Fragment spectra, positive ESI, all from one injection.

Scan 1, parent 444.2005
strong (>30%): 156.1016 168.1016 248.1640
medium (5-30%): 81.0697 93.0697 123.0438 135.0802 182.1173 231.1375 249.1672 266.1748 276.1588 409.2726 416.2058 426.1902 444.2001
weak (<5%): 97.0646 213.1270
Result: Composition C24H30NO7+; not identified further. Confidence 0.94. Retention time: 288 s.

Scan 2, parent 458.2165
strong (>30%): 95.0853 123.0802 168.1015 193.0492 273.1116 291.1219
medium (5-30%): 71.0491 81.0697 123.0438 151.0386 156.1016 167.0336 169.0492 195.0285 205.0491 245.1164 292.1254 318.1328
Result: Composition C25H32NO7+; not identified further. Confidence 0.99. Retention time: 289 s.

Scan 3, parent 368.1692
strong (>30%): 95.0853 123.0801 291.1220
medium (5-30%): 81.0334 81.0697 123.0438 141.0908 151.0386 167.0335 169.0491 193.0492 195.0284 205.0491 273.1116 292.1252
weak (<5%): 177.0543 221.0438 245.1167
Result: Ion C18H26NO7+, likely [M+NH4]+ of C18H22O7; structure open. Confidence 1.00. Retention time: 268 s.
Ranked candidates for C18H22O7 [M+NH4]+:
CC(=O)OC1CCCC(C)OC(=O)Cc2cc(O)cc(O)c2C(=O)C1 (in silico) (0.15)
Alterchromanone A, CC(=O)OC(C)CCCC1CC(=O)c2c(CC(=O)O)cc(O)cc2O1 (0.06)
none of these (0.79)

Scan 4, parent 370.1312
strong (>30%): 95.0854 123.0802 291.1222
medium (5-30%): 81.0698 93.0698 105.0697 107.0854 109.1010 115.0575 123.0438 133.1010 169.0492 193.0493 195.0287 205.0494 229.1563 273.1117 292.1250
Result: Ion formula probably C17H24NO6S+. Confidence 0.84. Retention time: 285 s.

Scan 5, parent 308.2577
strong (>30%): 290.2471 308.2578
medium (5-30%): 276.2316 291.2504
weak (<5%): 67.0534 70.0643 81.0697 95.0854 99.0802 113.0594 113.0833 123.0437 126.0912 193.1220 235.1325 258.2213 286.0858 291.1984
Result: Peaks explained: 290.2471 C19H32NO+, 276.2316 C18H30NO+, 126.0912 C7H12NO+, 99.0802 C6H11O+, 81.0697 C6H9+. Ion C19H34NO2+, likely [M+H]+ of C19H33NO2; structure open. Confidence 0.85. Retention time: 315 s.
Ranked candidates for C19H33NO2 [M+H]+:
Pumiliotoxin A, CCC(O)C(C)=CCC(C)C=C1CN2CCCC2C(C)(O)C1 (0.12)
CCC=C(C)C(O)CC(C)C=C1CN2CCCC2C(C)(O)C1 (0.04)
none of these (0.84)

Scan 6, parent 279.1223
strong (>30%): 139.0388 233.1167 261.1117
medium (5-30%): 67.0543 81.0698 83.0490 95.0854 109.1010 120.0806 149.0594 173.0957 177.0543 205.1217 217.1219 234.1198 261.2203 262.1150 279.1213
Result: Main product ions: 261.1117 C15H17O4+, 233.1167 C14H17O3+, 217.1219 C14H17O2+, 139.0388 C7H7O3+, 95.0854 C7H11+, 81.0698 C6H9+. Composition C15H19O5+; not identified further. Confidence 1.00. Retention time: 277 s.

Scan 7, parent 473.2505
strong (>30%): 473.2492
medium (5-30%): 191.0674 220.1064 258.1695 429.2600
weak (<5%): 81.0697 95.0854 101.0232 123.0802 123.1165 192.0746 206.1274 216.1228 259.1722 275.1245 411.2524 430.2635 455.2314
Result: Fragments: 429.2600 C24H38NaO5+, 275.1245 C14H20NaO4+, 191.0674 C9H12NaO3+, 123.1165 C9H15+, 95.0854 C7H11+, 81.0697 C6H9+. Ion C25H38NaO7+, likely [M+Na]+ of C25H38O7; structure open. Confidence 0.93. Retention time: 270 s.

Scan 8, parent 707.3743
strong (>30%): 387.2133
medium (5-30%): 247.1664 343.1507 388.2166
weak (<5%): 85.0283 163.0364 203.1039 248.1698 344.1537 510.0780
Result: No confident match or formula. Retention time: 272 s.

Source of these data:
Source: Alternaria
Acquired on: Q Exactive
Preparation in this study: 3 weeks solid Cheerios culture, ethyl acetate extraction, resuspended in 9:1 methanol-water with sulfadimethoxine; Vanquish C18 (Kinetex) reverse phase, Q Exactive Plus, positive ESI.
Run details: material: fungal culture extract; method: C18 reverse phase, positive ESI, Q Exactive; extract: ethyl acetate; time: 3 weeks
Dataset: Chemical and Genetic Fungal Diversity
